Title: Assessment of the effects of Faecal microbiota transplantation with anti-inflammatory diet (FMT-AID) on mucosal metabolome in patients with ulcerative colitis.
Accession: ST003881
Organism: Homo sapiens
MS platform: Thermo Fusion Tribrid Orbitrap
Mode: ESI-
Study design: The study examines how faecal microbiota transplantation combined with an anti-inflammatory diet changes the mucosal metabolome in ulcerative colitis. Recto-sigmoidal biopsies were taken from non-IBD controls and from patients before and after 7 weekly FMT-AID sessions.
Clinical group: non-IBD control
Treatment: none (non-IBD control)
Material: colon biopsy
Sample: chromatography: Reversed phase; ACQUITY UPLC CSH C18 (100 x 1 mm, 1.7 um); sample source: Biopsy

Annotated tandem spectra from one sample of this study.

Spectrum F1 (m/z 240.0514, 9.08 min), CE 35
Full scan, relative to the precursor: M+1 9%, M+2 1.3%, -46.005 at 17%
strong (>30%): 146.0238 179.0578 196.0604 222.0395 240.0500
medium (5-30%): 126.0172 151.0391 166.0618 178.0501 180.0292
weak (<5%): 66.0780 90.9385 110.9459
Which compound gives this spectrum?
The ion is C10H10NO6-. Confidence 0.99.
Peak assignments: m/z 240.0500 C10H10NO6- precursor; m/z 222.0395 C10H8NO5- (H2O lost); m/z 196.0604 C9H10NO4- (CO2 lost); m/z 180.0292 C8H6NO4- (C2H4O2 lost); m/z 179.0578 C9H9NO3-•; m/z 178.0501 C9H8NO3- (CH2O3 lost); m/z 151.0391 C8H7O3- (C2H3NO3 lost)

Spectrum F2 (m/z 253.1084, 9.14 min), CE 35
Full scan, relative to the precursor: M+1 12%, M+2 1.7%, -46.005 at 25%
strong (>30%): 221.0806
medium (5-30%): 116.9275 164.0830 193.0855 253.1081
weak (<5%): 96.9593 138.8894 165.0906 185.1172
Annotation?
The ion is C13H17O5-. Confidence 0.99.
Peak assignments: m/z 253.1081 C13H17O5- precursor; m/z 221.0806 C12H13O4- (CH4O lost); m/z 193.0855 C11H13O3- (C2H4O2 lost)

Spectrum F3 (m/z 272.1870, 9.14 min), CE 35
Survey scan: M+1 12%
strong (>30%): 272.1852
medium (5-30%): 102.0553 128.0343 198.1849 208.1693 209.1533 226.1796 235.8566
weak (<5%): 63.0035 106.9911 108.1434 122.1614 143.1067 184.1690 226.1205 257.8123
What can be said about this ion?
The ion is C14H26NO4-. Confidence 0.99.
Peak assignments: m/z 272.1852 C14H26NO4- precursor; m/z 226.1796 C13H24NO2- (CH2O2 lost); m/z 226.1205 C12H18O4-•; m/z 209.1533 C13H21O2- (CH5NO2 lost); m/z 208.1693 C13H22NO- (CH2O2 + H2O lost); m/z 198.1849 C12H24NO- (C2H2O3 lost); m/z 184.1690 C11H22NO- (C3H4O3 lost); m/z 143.1067 C8H15O2-; m/z 128.0343 C5H6NO3-; m/z 102.0553 C4H8NO2-

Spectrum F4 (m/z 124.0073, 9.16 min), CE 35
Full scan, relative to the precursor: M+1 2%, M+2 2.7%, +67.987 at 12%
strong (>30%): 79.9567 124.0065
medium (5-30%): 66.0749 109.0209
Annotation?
Ion C2H6NO3S-, likely [M-H]- of C2H7NO3S; structure open. Confidence 0.93.
Ranked candidates for C2H7NO3S [M-H]-: Taurine, NCCS(=O)(=O)O (48%); dimethylsulfamic acid, CN(C)S(=O)(=O)O (3%); not listed (49%)

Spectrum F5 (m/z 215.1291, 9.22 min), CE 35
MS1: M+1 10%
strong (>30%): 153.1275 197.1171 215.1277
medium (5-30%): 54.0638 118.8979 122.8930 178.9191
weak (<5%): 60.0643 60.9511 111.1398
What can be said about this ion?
Ion C11H19O4-, likely [M-H]- of C11H20O4; structure open. Confidence 0.98.
Peak assignments: m/z 215.1277 C11H19O4- precursor; m/z 197.1171 C11H17O3- (H2O lost); m/z 153.1275 C10H17O- (CH2O3 lost)
Ranked candidates for C11H20O4 [M-H]-: Undecanedioic acid, O=C(O)CCCCCCCCCC(=O)O (30%); not listed (70%)

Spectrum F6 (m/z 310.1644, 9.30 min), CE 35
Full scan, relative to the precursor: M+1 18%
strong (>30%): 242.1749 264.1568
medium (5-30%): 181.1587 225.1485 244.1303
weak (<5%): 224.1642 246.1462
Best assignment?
The ion is C14H25NNaO5-. This ion alone may not settle the call. Confidence 0.97.
Peak assignments: m/z 264.1568 C13H23NNaO3- (CH2O2 lost); m/z 246.1462 C13H21NNaO2- (CH2O2 + H2O lost); m/z 242.1749 C13H24NO3- (CHNaO2 lost); m/z 225.1485 C13H21O3- (CH4NNaO2 lost); m/z 224.1642 C13H22NO2- (CH3NaO3 lost); m/z 181.1587 C12H21O-

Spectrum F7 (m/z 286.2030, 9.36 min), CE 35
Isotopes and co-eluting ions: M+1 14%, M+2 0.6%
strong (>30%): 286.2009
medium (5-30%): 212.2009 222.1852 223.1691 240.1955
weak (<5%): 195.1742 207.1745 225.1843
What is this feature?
The ion is C15H28NO4-. Confidence 0.98.
Peak assignments: m/z 286.2009 C15H28NO4- precursor; m/z 240.1955 C14H26NO2- (CH2O2 lost); m/z 225.1843 C14H25O2- (CH3NO2 lost); m/z 223.1691 C14H23O2- (CH5NO2 lost); m/z 222.1852 C14H24NO- (CH2O2 + H2O lost); m/z 212.2009 C13H26NO- (C2H2O3 lost); m/z 207.1745 C14H23O- (CH5NO3 lost); m/z 195.1742 C13H23O- (C2H5NO3 lost)

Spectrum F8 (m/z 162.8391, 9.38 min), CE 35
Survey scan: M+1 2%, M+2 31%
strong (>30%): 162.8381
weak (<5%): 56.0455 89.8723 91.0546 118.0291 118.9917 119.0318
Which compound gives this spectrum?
No annotation.

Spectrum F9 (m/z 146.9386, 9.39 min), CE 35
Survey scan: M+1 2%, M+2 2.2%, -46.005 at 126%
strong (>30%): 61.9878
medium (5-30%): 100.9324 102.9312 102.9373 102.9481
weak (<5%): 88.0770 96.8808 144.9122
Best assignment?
No confident match or formula.

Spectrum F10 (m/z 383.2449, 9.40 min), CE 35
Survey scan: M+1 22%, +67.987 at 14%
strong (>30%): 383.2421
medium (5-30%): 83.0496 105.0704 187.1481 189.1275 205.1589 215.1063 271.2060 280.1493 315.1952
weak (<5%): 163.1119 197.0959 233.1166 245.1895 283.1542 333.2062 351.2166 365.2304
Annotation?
The ion is C21H35O6-. Confidence 0.99.
Peak assignments: m/z 383.2421 C21H35O6- precursor; m/z 365.2304 C21H33O5- (H2O lost); m/z 351.2166 C20H31O5- (CH4O lost); m/z 333.2062 C20H29O4- (CH6O2 lost); m/z 315.1952 C20H27O3- (CH8O3 lost); m/z 283.1542 C15H23O5-; m/z 271.2060 C19H27O-; m/z 245.1895 C17H25O-; m/z 205.1589 C14H21O-; m/z 197.0959 C14H13O-; m/z 189.1275 C13H17O-; m/z 187.1481 C14H19-; m/z 163.1119 C11H15O-; m/z 105.0704 C8H9-; m/z 83.0496 C5H7O-

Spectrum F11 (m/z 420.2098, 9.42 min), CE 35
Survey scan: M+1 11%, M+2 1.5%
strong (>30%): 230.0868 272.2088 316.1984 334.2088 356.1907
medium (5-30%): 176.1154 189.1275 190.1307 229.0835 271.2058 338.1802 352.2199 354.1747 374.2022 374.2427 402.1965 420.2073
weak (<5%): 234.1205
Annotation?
Formula only (level 4): ion C22H28F2N3O3-; adduct uncertain.
Peak assignments: m/z 420.2073 C22H28F2N3O3- precursor; m/z 402.1965 C22H26F2N3O2- (H2O lost); m/z 374.2022 C21H26F2N3O- (CH2O2 lost); m/z 356.1907 C18H26F2N2O3-•; m/z 338.1802 C18H24F2N2O2-•; m/z 334.2088 C19H26F2N3- (C3H2O3 lost); m/z 316.1984 C21H26F2-•; m/z 230.0868 C10H12F2N2O2-•; m/z 229.0835 C12H11N3O2-•; m/z 189.1275 C13H17O-

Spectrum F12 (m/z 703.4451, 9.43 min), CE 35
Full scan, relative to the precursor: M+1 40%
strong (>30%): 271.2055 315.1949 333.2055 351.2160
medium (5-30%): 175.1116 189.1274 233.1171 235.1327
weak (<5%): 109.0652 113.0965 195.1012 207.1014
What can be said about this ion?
The ion is C40H63O10-. Confidence 1.00.
Peak assignments: m/z 351.2160 C20H31O5-; m/z 333.2055 C20H29O4-; m/z 315.1949 C20H27O3-; m/z 271.2055 C19H27O-; m/z 235.1327 C14H19O3-; m/z 233.1171 C14H17O3-; m/z 189.1274 C13H17O-; m/z 175.1116 C12H15O-; m/z 113.0965 C7H13O-; m/z 109.0652 C7H9O-
Ranked candidates for C20H32O5 [2M-H]-: Prostaglandin E2, CCCCCC(O)C=CC1C(O)CC(=O)C1CC=CCCCC(=O)O (30%); not listed (70%)

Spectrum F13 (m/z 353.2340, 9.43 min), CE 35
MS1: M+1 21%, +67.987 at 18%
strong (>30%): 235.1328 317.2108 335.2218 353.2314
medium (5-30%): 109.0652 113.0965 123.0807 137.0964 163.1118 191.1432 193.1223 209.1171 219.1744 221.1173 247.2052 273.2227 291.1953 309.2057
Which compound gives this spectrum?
The ion is C20H33O5-. Confidence 1.00.
Peak assignments: m/z 353.2314 C20H33O5- precursor; m/z 335.2218 C20H31O4- (H2O lost); m/z 317.2108 C20H29O3- (2 H2O lost); m/z 309.2057 C18H29O4- (C2H4O lost); m/z 291.1953 C18H27O3- (C2H6O2 lost); m/z 247.2052 C17H27O-; m/z 235.1328 C14H19O3-; m/z 221.1173 C13H17O3-; m/z 219.1744 C15H23O-; m/z 209.1171 C12H17O3-; m/z 193.1223 C12H17O2-; m/z 191.1432 C13H19O-; m/z 163.1118 C11H15O-; m/z 137.0964 C9H13O-; m/z 123.0807 C8H11O-; m/z 113.0965 C7H13O-; m/z 109.0652 C7H9O-

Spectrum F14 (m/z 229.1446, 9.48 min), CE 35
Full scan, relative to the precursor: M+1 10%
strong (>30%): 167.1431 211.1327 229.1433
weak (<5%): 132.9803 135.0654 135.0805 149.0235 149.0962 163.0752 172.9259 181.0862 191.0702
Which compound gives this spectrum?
The ion is C12H21O4-. Class: Fatty Acyls. Confidence 1.00.
Peak assignments: m/z 229.1433 C12H21O4- precursor; m/z 211.1327 C12H19O3- (H2O lost); m/z 181.0862 C10H13O3- (C2H8O lost); m/z 167.1431 C11H19O- (CH2O3 lost); m/z 163.0752 C10H11O2- (C2H10O2 lost); m/z 149.0962 C10H13O- (C2H8O3 lost); m/z 135.0805 C9H11O- (C3H10O3 lost)

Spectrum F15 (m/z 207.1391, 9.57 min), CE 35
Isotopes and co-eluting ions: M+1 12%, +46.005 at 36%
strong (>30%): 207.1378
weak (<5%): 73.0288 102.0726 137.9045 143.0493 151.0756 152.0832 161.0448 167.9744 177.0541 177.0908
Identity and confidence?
The ion is C13H19O2-. Confidence 0.94.
Peak assignments: m/z 207.1378 C13H19O2- precursor; m/z 177.0908 C11H13O2- (C2H6 lost); m/z 152.0832 C9H12O2-•; m/z 151.0756 C9H11O2- (C4H8 lost); m/z 73.0288 C3H5O2-

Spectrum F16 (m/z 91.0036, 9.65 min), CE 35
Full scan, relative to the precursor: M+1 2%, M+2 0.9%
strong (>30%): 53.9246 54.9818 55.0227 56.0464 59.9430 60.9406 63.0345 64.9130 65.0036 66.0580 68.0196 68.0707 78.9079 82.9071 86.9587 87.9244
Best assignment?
Unassigned.

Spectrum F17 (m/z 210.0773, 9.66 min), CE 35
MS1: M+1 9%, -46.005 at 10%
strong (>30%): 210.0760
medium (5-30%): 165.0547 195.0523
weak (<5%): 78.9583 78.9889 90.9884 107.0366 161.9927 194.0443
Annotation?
The ion is C10H12NO4-. Confidence 0.94.
Peak assignments: m/z 210.0760 C10H12NO4- precursor; m/z 195.0523 C9H9NO4-•; m/z 194.0443 C9H8NO4- (CH4 lost); m/z 165.0547 C9H9O3- (CH3NO lost); m/z 107.0366 C6H5NO-•

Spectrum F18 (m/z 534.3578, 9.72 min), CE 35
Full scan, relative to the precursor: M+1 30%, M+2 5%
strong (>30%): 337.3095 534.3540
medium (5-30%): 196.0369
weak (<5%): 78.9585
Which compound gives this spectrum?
Lipid: LPE 22:1 (C27H54NO7P, [M-H]-).
Peak assignments: m/z 534.3540 C27H53NO7P- precursor; m/z 337.3095 C22H41O2-; m/z 196.0369 C5H11NO5P-

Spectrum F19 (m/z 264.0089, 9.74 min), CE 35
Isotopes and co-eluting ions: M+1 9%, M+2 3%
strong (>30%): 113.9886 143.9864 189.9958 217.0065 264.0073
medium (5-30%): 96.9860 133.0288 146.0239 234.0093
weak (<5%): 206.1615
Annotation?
Neutral formula C10H7N3O4S ([M-H]-); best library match Tizoxanide, SMILES O=C(Nc1ncc([N+](=O)[O-])s1)c1ccccc1O.
Peak assignments: m/z 264.0073 C10H6N3O4S- precursor; m/z 143.9864 C3H2N3O2S-; m/z 133.0288 C8H5O2-; m/z 113.9886 C3H2N2OS-•; m/z 96.9860 C3HN2S-

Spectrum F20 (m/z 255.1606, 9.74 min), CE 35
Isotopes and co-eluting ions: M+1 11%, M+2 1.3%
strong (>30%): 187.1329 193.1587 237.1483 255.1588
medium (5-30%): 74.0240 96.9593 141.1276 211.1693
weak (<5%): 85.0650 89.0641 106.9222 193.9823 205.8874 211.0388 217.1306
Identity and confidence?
Ion C14H23O4-, likely [M-H]- of C14H24O4; structure open. Confidence 0.99.
Peak assignments: m/z 255.1588 C14H23O4- precursor; m/z 237.1483 C14H21O3- (H2O lost); m/z 211.1693 C13H23O2- (CO2 lost); m/z 193.1587 C13H21O- (CH2O3 lost); m/z 187.1329 C10H19O3- (C4H4O lost); m/z 141.1276 C9H17O-; m/z 85.0650 C5H9O-

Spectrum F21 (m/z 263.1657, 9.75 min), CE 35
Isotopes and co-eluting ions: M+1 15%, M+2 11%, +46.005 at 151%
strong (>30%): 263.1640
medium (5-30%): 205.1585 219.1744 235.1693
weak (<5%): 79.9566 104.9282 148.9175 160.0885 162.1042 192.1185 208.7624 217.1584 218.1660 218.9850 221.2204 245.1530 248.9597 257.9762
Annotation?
The ion is C16H23O3-. May be an in-source fragment. Confidence 0.99.
Peak assignments: m/z 263.1640 C16H23O3- precursor; m/z 245.1530 C16H21O2- (H2O lost); m/z 235.1693 C15H23O2- (CO lost); m/z 219.1744 C15H23O- (CO2 lost); m/z 218.1660 C15H22O-•; m/z 217.1584 C15H21O- (CH2O2 lost); m/z 205.1585 C14H21O- (C2H2O2 lost); m/z 162.1042 C11H14O-•; m/z 160.0885 C11H12O-•

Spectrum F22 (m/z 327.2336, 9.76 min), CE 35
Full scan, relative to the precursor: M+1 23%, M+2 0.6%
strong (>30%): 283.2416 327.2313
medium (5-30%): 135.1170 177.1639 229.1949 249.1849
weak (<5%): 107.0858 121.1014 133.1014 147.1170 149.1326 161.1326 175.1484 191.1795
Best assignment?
Level 3: C22H32O2 | [M-H]- | FA 22:6 or isomer.
Peak assignments: m/z 327.2313 C22H31O2- precursor; m/z 283.2416 C21H31- (CO2 lost); m/z 249.1849 C16H25O2- (C6H6 lost); m/z 229.1949 C17H25- (C5H6O2 lost); m/z 191.1795 C14H23-; m/z 177.1639 C13H21-; m/z 175.1484 C13H19-; m/z 161.1326 C12H17-; m/z 149.1326 C11H17-; m/z 147.1170 C11H15-; m/z 135.1170 C10H15-; m/z 133.1014 C10H13-; m/z 121.1014 C9H13-; m/z 107.0858 C8H11-

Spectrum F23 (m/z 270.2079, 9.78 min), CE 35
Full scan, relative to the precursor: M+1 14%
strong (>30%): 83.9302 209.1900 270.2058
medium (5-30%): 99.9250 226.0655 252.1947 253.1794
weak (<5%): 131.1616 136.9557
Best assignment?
Ion C15H28NO3-, likely [M-H]- of C15H29NO3; structure open. Confidence 0.98.
Peak assignments: m/z 270.2058 C15H28NO3- precursor; m/z 253.1794 C15H25O3- (NH3 lost); m/z 252.1947 C15H26NO2- (H2O lost); m/z 209.1900 C14H25O- (CH3NO2 lost)
Ranked candidates for C15H29NO3 [M-H]-: 15-amino-15-oxopentadecanoic acid, NC(=O)CCCCCCCCCCCCCC(=O)O (in silico) (20%); not listed (80%)

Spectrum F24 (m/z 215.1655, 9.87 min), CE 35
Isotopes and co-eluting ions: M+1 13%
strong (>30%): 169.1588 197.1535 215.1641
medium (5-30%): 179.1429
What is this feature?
The ion is C12H23O3-. Confidence 1.00.
Peak assignments: m/z 215.1641 C12H23O3- precursor; m/z 197.1535 C12H21O2- (H2O lost); m/z 179.1429 C12H19O- (2 H2O lost); m/z 169.1588 C11H21O- (CH2O2 lost)

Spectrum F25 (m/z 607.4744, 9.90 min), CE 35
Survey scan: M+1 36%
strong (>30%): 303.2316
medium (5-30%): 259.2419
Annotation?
The ion is C40H63O4-. Class: Fatty Acyls. Confidence 1.00.
Peak assignments: m/z 303.2316 C20H31O2-; m/z 259.2419 C19H31-

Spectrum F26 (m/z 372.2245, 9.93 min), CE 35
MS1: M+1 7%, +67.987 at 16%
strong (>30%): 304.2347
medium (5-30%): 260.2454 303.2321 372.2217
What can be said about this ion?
Not annotated.

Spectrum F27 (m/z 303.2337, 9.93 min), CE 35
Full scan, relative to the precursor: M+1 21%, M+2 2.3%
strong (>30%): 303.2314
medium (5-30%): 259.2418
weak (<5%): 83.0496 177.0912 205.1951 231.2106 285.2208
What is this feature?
The ion is C20H31O2-. May be an in-source fragment. Confidence 1.00.
Peak assignments: m/z 303.2314 C20H31O2- precursor; m/z 285.2208 C20H29O- (H2O lost); m/z 259.2418 C19H31- (CO2 lost); m/z 231.2106 C17H27- (C3H4O2 lost); m/z 205.1951 C15H25- (C5H6O2 lost); m/z 177.0912 C11H13O2-; m/z 83.0496 C5H7O-

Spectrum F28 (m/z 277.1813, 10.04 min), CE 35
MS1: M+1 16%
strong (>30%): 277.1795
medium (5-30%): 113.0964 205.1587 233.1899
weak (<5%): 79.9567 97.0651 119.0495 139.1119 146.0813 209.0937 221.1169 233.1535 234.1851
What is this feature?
The ion is C17H25O3-. Confidence 1.00.
Peak assignments: m/z 277.1795 C17H25O3- precursor; m/z 233.1899 C16H25O- (CO2 lost); m/z 233.1535 C15H21O2- (C2H4O lost); m/z 221.1169 C13H17O3- (C4H8 lost); m/z 205.1587 C14H21O- (C3H4O2 lost); m/z 139.1119 C9H15O-; m/z 119.0495 C8H7O-; m/z 113.0964 C7H13O-; m/z 97.0651 C6H9O-

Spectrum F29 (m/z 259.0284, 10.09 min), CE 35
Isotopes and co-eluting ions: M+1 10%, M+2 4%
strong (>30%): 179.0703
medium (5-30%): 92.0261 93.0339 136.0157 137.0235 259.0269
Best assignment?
The ion is C10H11O6S-. Class: Benzene and substituted derivatives. Confidence 1.00.
Peak assignments: m/z 259.0269 C10H11O6S- precursor; m/z 179.0703 C10H11O3- (SO3 lost); m/z 137.0235 C7H5O3-; m/z 93.0339 C6H5O-; m/z 92.0261 C6H4O-•
